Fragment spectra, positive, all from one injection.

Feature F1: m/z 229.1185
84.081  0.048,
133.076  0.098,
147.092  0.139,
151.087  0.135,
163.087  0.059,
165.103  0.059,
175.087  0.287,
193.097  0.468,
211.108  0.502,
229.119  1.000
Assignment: C10H17N2O4+; most likely C10H16N2O4 as [M+H]+. No structure assigned. Confidence 0.99. Observed at 0.6 min.
Peak formulas, by exact mass: 84.081 C5H10N+; 133.076 C8H9N2+ loss of C2H8O4; 147.092 C9H11N2+ loss of CH6O4; 151.087 C8H11N2O+ loss of C2H6O3; 163.087 C9H11N2O+ loss of CH6O3; 165.103 C9H13N2O+ loss of CH2O2 + H2O; 175.087 C10H11N2O+ loss of 3 H2O; 193.097 C10H13N2O2+ loss of 2 H2O; 211.108 C10H15N2O3+ loss of H2O; 229.119 C10H17N2O4+ (precursor)

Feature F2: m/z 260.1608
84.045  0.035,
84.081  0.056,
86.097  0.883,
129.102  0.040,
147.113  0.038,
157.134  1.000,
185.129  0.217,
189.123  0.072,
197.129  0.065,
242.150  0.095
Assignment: C11H22N3O4+; most likely C11H21N3O4 as [M+H]+. No structure assigned. Confidence 0.96. Observed at 0.6 min.
Peak formulas, by exact mass: 84.081 C5H10N+; 86.097 C5H12N+; 157.134 C8H17N2O+; 185.129 C9H17N2O2+ loss of C2H5NO2; 189.123 C8H17N2O3+ loss of C3H5NO; 197.129 C10H17N2O2+ loss of CH5NO2; 242.150 C11H20N3O3+ loss of H2O

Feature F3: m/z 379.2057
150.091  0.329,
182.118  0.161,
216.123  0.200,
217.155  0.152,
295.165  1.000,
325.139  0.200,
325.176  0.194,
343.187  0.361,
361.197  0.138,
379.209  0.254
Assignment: C16H31N2O8+; most likely C16H30N2O8 as [M+H]+. No structure assigned. Confidence 0.95. Observed at 0.7 min.
Chance of each structure for C16H30N2O8 [M+H]+: CC(C)C(NC(=O)C(NCC(=O)C(O)C(O)C(O)CO)C(C)C)C(=O)O (in silico), p=0.12; CC(C)C(NC(=O)C(NCC1(O)OC(CO)C(O)C1O)C(C)C)C(=O)O (in silico), p=0.04; not listed, p=0.84
Peak formulas, by exact mass: 150.091 C9H12NO+; 182.118 C10H16NO2+; 216.123 C10H18NO4+; 217.155 C10H21N2O3+; 295.165 C15H23N2O4+ loss of CH8O4; 325.176 C16H25N2O5+ loss of 3 H2O; 343.187 C16H27N2O6+ loss of 2 H2O; 361.197 C16H29N2O7+ loss of H2O; 379.209 C16H31N2O8+ (precursor)

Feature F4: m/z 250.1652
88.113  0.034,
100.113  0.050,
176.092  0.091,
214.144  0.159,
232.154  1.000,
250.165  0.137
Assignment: Level 3: related to *NC(C=O)C(O)C(O)C(O)CO with * = one 10:1 alkyl chain, with -C5H8 (-68.0626 Da). So [M+H]+ of C11H23NO5. The scaffold is a hypothesis. Observed at 0.7 min.
Peak formulas, by exact mass: 88.113 C5H14N+; 100.113 C6H14N+; 176.092 C7H14NO4+ loss of C4H10O; 214.144 C11H20NO3+ loss of 2 H2O; 232.154 C11H22NO4+ loss of H2O; 250.165 C11H24NO5+ (precursor)

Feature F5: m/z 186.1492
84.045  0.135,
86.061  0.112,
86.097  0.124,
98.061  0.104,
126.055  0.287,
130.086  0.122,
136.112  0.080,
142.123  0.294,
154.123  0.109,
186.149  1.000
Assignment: Ion formula C10H20NO2+; adduct and structure open. Confidence 0.97. Observed at 0.7 min.
Peak formulas, by exact mass: 84.045 C4H6NO+; 86.061 C4H8NO+; 86.097 C5H12N+; 98.061 C5H8NO+ loss of C5H12O; 130.086 C6H12NO2+ loss of C4H8; 136.112 C9H14N+ loss of CH6O2; 142.123 C8H16NO+ loss of C2H4O; 154.123 C9H16NO+ loss of CH4O; 186.149 C10H20NO2+ (precursor)

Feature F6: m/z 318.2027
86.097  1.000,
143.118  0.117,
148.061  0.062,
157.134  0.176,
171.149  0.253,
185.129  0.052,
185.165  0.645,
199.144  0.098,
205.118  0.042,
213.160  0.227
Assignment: C14H28N3O5+; most likely C14H27N3O5 as [M+H]+. No structure assigned. Confidence 0.99. Observed at 0.7 min.
Peak formulas, by exact mass: 86.097 C5H12N+; 143.118 C7H15N2O+; 148.061 C5H10NO4+; 157.134 C8H17N2O+; 171.149 C9H19N2O+; 185.129 C9H17N2O2+; 185.165 C10H21N2O+; 199.144 C10H19N2O2+; 205.118 C8H17N2O4+; 213.160 C11H21N2O2+

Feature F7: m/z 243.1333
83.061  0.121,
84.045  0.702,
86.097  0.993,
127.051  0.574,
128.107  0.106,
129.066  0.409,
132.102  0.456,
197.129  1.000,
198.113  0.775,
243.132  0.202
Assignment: Ion formula C11H19N2O4+; adduct and structure open. Class: Carboxylic acids and derivatives. Confidence 1.00. Observed at 0.7 min.
Peak formulas, by exact mass: 83.061 C4H7N2+; 84.045 C4H6NO+; 86.097 C5H12N+; 127.051 C5H7N2O2+; 128.107 C7H14NO+; 129.066 C5H9N2O2+; 132.102 C6H14NO2+; 197.129 C10H17N2O2+ loss of CH2O2; 198.113 C10H16NO3+ loss of CH3NO; 243.132 C11H19N2O4+ (precursor)

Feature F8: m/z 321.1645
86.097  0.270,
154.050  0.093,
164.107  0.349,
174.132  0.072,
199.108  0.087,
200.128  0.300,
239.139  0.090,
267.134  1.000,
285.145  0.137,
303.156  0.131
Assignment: C13H25N2O7+; most likely C13H24N2O7 as [M+H]+. No structure assigned. Confidence 0.98. Observed at 0.7 min.
Peak formulas, by exact mass: 86.097 C5H12N+; 154.050 C7H8NO3+; 164.107 C10H14NO+; 199.108 C9H15N2O3+; 200.128 C10H18NO3+; 239.139 C12H19N2O3+ loss of CH6O4; 267.134 C13H19N2O4+ loss of 3 H2O; 285.145 C13H21N2O5+ loss of 2 H2O; 303.156 C13H23N2O6+ loss of H2O

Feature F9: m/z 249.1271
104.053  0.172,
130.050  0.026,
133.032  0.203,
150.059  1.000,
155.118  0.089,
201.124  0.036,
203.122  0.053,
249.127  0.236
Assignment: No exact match. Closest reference: Met-C4:0, CCCC(=O)NC(CCSC)C(=O)O ([M+H]+ 220.1002), shifted by +29.0265 (+CH3N). Ion C10H21N2O3S+, neutral C10H20N2O3S. The formula is firmer than the structure. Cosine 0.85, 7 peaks. Observed at 0.7 min.
Peak formulas, by exact mass: 104.053 C4H10NS+; 133.032 C5H9O2S+; 150.059 C5H12NO2S+ loss of C5H9NO; 155.118 C8H15N2O+ loss of C2H6O2S; 201.124 C9H17N2O3+ loss of CH4S; 203.122 C9H19N2OS+ loss of CH2O2; 249.127 C10H21N2O3S+ (precursor)

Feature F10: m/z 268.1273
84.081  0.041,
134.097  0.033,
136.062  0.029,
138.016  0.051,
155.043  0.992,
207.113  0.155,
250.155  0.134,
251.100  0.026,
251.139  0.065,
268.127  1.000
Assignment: C10H19N3NaO4+; most likely C10H19N3O4 as [M+Na]+. No structure assigned. Class: Carboxylic acids and derivatives. Confidence 0.94. Observed at 0.7 min.
Peak formulas, by exact mass: 84.081 C5H10N+; 138.016 C4H5NNaO3+; 155.043 C4H8N2NaO3+; 268.127 C10H19N3NaO4+ (precursor)

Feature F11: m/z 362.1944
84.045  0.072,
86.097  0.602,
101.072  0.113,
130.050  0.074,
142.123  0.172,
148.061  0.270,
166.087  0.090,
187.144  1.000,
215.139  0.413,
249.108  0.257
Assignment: C15H28N3O7+; most likely C15H27N3O7 as [M+H]+. No structure assigned. Confidence 0.98. Observed at 0.7 min.
Chance of each structure for C15H27N3O7 [M+H]+: Leu-Thr-Glu, CC(C)CC(N)C(=O)NC(C(=O)NC(CCC(=O)O)C(=O)O)C(C)O, p=0.12; Ile-Thr-Glu, CCC(C)C(N)C(=O)NC(C(=O)NC(CCC(=O)O)C(=O)O)C(C)O, p=0.09; not listed, p=0.79
Peak formulas, by exact mass: 84.045 C4H6NO+; 86.097 C5H12N+; 101.072 C4H9N2O+; 130.050 C5H8NO3+; 142.123 C8H16NO+; 148.061 C5H10NO4+; 166.087 C9H12NO2+; 187.144 C9H19N2O2+; 215.139 C10H19N2O3+; 249.108 C9H17N2O6+

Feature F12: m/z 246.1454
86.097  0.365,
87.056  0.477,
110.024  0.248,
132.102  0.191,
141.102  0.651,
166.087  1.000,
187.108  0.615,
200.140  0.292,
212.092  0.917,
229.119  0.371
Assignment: C10H20N3O4+; most likely C10H19N3O4 as [M+H]+. No structure assigned. Class: Carboxylic acids and derivatives. Confidence 0.99. Observed at 0.8 min.
Chance of each structure for C10H19N3O4 [M+H]+: Asparaginyl-Isoleucine, CCC(C)C(NC(=O)C(N)CC(N)=O)C(=O)O, p=0.18; Asn-Leu, CC(C)CC(NC(=O)C(N)CC(N)=O)C(=O)O, p=0.04; not listed, p=0.78
Peak formulas, by exact mass: 86.097 C5H12N+; 87.056 C3H7N2O+; 110.024 C5H4NO2+; 132.102 C6H14NO2+; 141.102 C7H13N2O+; 166.087 C9H12NO2+ loss of CH8N2O2; 187.108 C8H15N2O3+ loss of C2H5NO; 200.140 C9H18N3O2+ loss of CH2O2; 229.119 C10H17N2O4+ loss of NH3

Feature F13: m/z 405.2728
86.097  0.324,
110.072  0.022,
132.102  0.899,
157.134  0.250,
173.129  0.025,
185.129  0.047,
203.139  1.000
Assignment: Ion formula C18H37N4O6+; adduct and structure open. Confidence 0.93. Observed at 0.8 min.
Peak formulas, by exact mass: 86.097 C5H12N+; 132.102 C6H14NO2+; 157.134 C8H17N2O+; 185.129 C9H17N2O2+; 203.139 C9H19N2O3+

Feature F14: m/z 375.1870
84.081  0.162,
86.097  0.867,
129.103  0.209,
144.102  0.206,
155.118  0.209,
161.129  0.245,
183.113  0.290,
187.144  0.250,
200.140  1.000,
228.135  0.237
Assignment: C15H27N4O7+; most likely C15H26N4O7 as [M+H]+. No structure assigned. Confidence 0.96. Observed at 0.8 min.
Peak formulas, by exact mass: 84.081 C5H10N+; 86.097 C5H12N+; 129.103 C6H13N2O+; 144.102 C7H14NO2+; 155.118 C8H15N2O+; 161.129 C7H17N2O2+; 183.113 C9H15N2O2+; 187.144 C9H19N2O2+; 200.140 C9H18N3O2+; 228.135 C10H18N3O3+

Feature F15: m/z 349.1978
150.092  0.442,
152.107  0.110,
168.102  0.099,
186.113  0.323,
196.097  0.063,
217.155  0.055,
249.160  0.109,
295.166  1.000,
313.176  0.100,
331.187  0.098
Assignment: C15H29N2O7+; most likely C15H28N2O7 as [M+H]+. No structure assigned. Confidence 0.91. Observed at 0.8 min.
Peak formulas, by exact mass: 150.092 C9H12NO+; 152.107 C9H14NO+; 168.102 C9H14NO2+; 186.113 C9H16NO3+; 217.155 C10H21N2O3+; 249.160 C14H21N2O2+; 295.166 C15H23N2O4+ loss of 3 H2O; 313.176 C15H25N2O5+ loss of 2 H2O; 331.187 C15H27N2O6+ loss of H2O

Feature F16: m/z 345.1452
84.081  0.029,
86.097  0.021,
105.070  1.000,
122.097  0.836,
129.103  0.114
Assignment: Best formula C18H20N2O5 as [M+H]+; not identified further. Observed at 0.8 min.
Peak formulas, by exact mass: 105.070 C8H9+; 122.097 C8H12N+; 129.103 C6H13N2O+

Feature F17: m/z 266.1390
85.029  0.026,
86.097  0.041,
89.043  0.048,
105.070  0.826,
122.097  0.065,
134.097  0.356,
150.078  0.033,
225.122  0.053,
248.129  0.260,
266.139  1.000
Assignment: Level 3: related to the [M+H]+ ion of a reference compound, O=C(O)C(O)C(O)C(O)C(O)CNCCc1ccccc1, with -H2O2 (-34.0055 Da). Formula C14H19NO4, [M+H]+. Treat the relationship as a lead only. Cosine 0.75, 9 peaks. Observed at 0.9 min.
Peak formulas, by exact mass: 105.070 C8H9+; 122.097 C8H12N+; 134.097 C9H12N+; 248.129 C14H18NO3+ loss of H2O; 266.139 C14H20NO4+ (precursor)

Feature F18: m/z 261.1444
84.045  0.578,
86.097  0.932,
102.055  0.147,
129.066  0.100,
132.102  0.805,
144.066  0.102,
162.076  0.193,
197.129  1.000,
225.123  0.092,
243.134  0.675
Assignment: C11H21N2O5+; most likely C11H20N2O5 as [M+H]+. No structure assigned. Class: Carboxylic acids and derivatives. Confidence 0.97. Observed at 0.9 min.
Chance of each structure for C11H20N2O5 [M+H]+: glutamylisoleucine, CCC(C)C(NC(=O)C(N)CCC(=O)O)C(=O)O, p=0.43; Glu-Leu, CC(C)CC(NC(=O)C(N)CCC(=O)O)C(=O)O, p=0.03; gamma-Glu-Ile, CCC(C)C(NC(=O)CCC(N)C(=O)O)C(=O)O, p=0.03; not listed, p=0.51
Peak formulas, by exact mass: 84.045 C4H6NO+; 86.097 C5H12N+; 102.055 C4H8NO2+; 129.066 C5H9N2O2+; 132.102 C6H14NO2+; 144.066 C6H10NO3+; 162.076 C6H12NO4+ loss of C5H9NO; 197.129 C10H17N2O2+ loss of CH2O2 + H2O; 225.123 C11H17N2O3+ loss of 2 H2O; 243.134 C11H19N2O4+ loss of H2O

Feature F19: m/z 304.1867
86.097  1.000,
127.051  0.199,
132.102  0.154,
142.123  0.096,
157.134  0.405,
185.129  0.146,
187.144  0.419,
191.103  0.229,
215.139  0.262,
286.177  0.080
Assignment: C13H26N3O5+; most likely C13H25N3O5 as [M+H]+. No structure assigned. Confidence 0.98. Observed at 1.0 min.
Chance of each structure for C13H25N3O5 [M+H]+: Leu-Ala-Thr, CC(C)CC(N)C(=O)NC(C)C(=O)NC(C(=O)O)C(C)O, p=0.11; not listed, p=0.89
Peak formulas, by exact mass: 86.097 C5H12N+; 127.051 C5H7N2O2+; 132.102 C6H14NO2+; 142.123 C8H16NO+; 157.134 C8H17N2O+; 185.129 C9H17N2O2+; 187.144 C9H19N2O2+; 191.103 C7H15N2O4+; 215.139 C10H19N2O3+ loss of C3H7NO2; 286.177 C13H24N3O4+ loss of H2O

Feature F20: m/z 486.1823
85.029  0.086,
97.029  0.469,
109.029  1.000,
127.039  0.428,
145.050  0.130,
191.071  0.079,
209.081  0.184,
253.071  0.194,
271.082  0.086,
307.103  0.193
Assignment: C18H32NO14+; most likely C18H28O14 as [M+NH4]+. No structure assigned. Confidence 0.96. Observed at 1.0 min.
Peak formulas, by exact mass: 85.029 C4H5O2+; 97.029 C5H5O2+; 109.029 C6H5O2+; 127.039 C6H7O3+; 145.050 C6H9O4+; 191.071 C11H11O3+; 209.081 C11H13O4+; 253.071 C12H13O6+; 307.103 C12H19O9+

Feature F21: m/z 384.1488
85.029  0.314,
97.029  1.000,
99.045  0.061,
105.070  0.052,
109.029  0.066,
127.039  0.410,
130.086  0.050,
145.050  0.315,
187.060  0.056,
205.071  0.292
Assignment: C14H26NO11+; most likely C14H22O11 as [M+NH4]+. No structure assigned. Confidence 0.91. Observed at 1.0 min.
Peak formulas, by exact mass: 85.029 C4H5O2+; 97.029 C5H5O2+; 99.045 C5H7O2+; 105.070 C8H9+; 109.029 C6H5O2+; 127.039 C6H7O3+; 145.050 C6H9O4+; 187.060 C8H11O5+; 205.071 C8H13O6+

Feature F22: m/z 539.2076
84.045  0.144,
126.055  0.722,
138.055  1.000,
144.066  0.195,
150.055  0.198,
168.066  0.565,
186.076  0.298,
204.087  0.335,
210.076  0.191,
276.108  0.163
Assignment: Level 2: (NAG)(DAM)-None | C21H34N2O14 | [M+H]+ | CC(=O)NC1C(OC2C(COC(C)=O)OC(O)C(NC(C)=O)C2OC(C)C(=O)O)OC(CO)C(O)C1O. Observed at 1.0 min.
Peak formulas, by exact mass: 84.045 C4H6NO+; 126.055 C6H8NO2+; 138.055 C7H8NO2+; 144.066 C6H10NO3+; 150.055 C8H8NO2+; 168.066 C8H10NO3+; 186.076 C8H12NO4+; 204.087 C8H14NO5+ HexNAc oxonium; 210.076 C10H12NO4+

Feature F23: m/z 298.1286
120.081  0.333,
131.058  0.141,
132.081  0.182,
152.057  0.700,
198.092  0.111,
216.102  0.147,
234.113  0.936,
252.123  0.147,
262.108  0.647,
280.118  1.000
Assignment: C14H20NO6+; most likely C14H19NO6 as [M+H]+. No structure assigned. Class: Carboxylic acids and derivatives. Confidence 0.96. Observed at 1.1 min.
Chance of each structure for C14H19NO6 [M+H]+: O=C(O)C(Cc1ccccc1)NCC1(O)OCC(O)C1O, p=0.24; O=C(O)C(Cc1ccccc1)NCC(=O)C(O)C(O)CO, p=0.19; not listed, p=0.57
Peak formulas, by exact mass: 120.081 C8H10N+; 132.081 C9H10N+; 198.092 C13H12NO+; 216.102 C13H14NO2+ loss of CH6O4; 234.113 C13H16NO3+ loss of CH2O2 + H2O; 252.123 C13H18NO4+ loss of CH2O2; 262.108 C14H16NO4+ loss of 2 H2O; 280.118 C14H18NO5+ loss of H2O

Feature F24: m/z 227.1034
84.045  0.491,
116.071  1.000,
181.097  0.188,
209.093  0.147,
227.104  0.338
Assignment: C10H15N2O4+; most likely C10H14N2O4 as [M+H]+. No structure assigned. Confidence 0.88. Observed at 1.1 min.
Chance of each structure for C10H14N2O4 [M+H]+: PyroGlu-Pro, O=C1CCC(C(=O)N2CCCC2C(=O)O)N1, p=0.30; CC1=NC(C(=O)N2CCCC2C(=O)O)CO1, p=0.05; Cyclo(Pro-Glu), O=C(O)CCC1NC(=O)C2CCCN2C1=O, p=0.03; not listed, p=0.62
Peak formulas, by exact mass: 84.045 C4H6NO+; 116.071 C5H10NO2+; 181.097 C9H13N2O2+ loss of CH2O2; 209.093 C10H13N2O3+ loss of H2O; 227.104 C10H15N2O4+ (precursor)

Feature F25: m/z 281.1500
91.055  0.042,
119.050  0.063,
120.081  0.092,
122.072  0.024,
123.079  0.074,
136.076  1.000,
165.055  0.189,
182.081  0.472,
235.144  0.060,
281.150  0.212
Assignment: Ion formula C14H21N2O4+; adduct and structure open. Confidence 1.00. Observed at 1.1 min.
Peak formulas, by exact mass: 91.055 C7H7+; 119.050 C8H7O+; 120.081 C8H10N+; 136.076 C8H10NO+; 165.055 C9H9O3+; 182.081 C9H12NO3+ loss of C5H9NO; 235.144 C13H19N2O2+ loss of CH2O2; 281.150 C14H21N2O4+ (precursor)

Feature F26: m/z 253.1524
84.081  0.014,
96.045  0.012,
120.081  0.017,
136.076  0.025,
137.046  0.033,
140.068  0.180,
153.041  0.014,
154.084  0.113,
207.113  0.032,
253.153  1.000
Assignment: C11H22N2NaO3+; most likely C11H22N2O3 as [M+Na]+. No structure assigned. Confidence 0.97. Observed at 1.2 min.
Peak formulas, by exact mass: 84.081 C5H10N+; 96.045 C5H6NO+; 120.081 C8H10N+; 136.076 C8H10NO+; 140.068 C5H11NNaO2+; 154.084 C6H13NNaO2+ loss of C5H9NO; 253.153 C11H22N2NaO3+ (precursor)

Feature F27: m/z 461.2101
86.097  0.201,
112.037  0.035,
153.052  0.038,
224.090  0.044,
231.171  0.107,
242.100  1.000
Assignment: Ion formula C18H34N2NaO10+; adduct and structure open. Confidence 0.97. Observed at 1.2 min.
Peak formulas, by exact mass: 86.097 C5H12N+; 224.090 C9H15NNaO4+; 231.171 C11H23N2O3+; 242.100 C9H17NNaO5+

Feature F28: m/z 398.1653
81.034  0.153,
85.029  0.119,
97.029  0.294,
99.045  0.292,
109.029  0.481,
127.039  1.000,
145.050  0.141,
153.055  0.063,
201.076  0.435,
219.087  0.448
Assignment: C15H28NO11+; most likely C15H24O11 as [M+NH4]+. No structure assigned. Confidence 0.97. Observed at 1.3 min.
Peak formulas, by exact mass: 81.034 C5H5O+; 85.029 C4H5O2+; 97.029 C5H5O2+; 99.045 C5H7O2+; 109.029 C6H5O2+; 127.039 C6H7O3+; 145.050 C6H9O4+; 153.055 C8H9O3+; 201.076 C9H13O5+; 219.087 C9H15O6+

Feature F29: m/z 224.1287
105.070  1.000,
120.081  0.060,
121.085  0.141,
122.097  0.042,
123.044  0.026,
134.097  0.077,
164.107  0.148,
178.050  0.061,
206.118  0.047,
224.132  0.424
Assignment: Ion formula C12H18NO3+; adduct and structure open. Confidence 1.00. Observed at 1.3 min.
Peak formulas, by exact mass: 105.070 C8H9+; 120.081 C8H10N+; 122.097 C8H12N+; 134.097 C9H12N+ loss of C3H6O3; 164.107 C10H14NO+ loss of C2H4O2; 206.118 C12H16NO2+ loss of H2O

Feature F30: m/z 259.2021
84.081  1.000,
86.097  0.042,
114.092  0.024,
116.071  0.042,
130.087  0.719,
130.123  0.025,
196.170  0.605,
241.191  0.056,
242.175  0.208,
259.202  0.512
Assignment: C13H27N2O3+; most likely C13H26N2O3 as [M+H]+. No structure assigned. Confidence 0.98. Observed at 1.3 min.
Peak formulas, by exact mass: 84.081 C5H10N+; 86.097 C5H12N+; 116.071 C5H10NO2+; 130.087 C6H12NO2+; 196.170 C12H22NO+ loss of CH5NO2; 241.191 C13H25N2O2+ loss of H2O; 242.175 C13H24NO3+ loss of NH3; 259.202 C13H27N2O3+ (precursor)

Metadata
Source: Mus musculus
Instrument: Q Exactive
Study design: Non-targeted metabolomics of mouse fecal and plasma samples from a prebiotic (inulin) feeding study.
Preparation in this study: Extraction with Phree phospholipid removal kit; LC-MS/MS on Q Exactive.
Treatment: inulin prebiotic
Extract: Phree phospholipid removal kit
Material: feces
Dataset: Plasma and Fecal Samples
Accession: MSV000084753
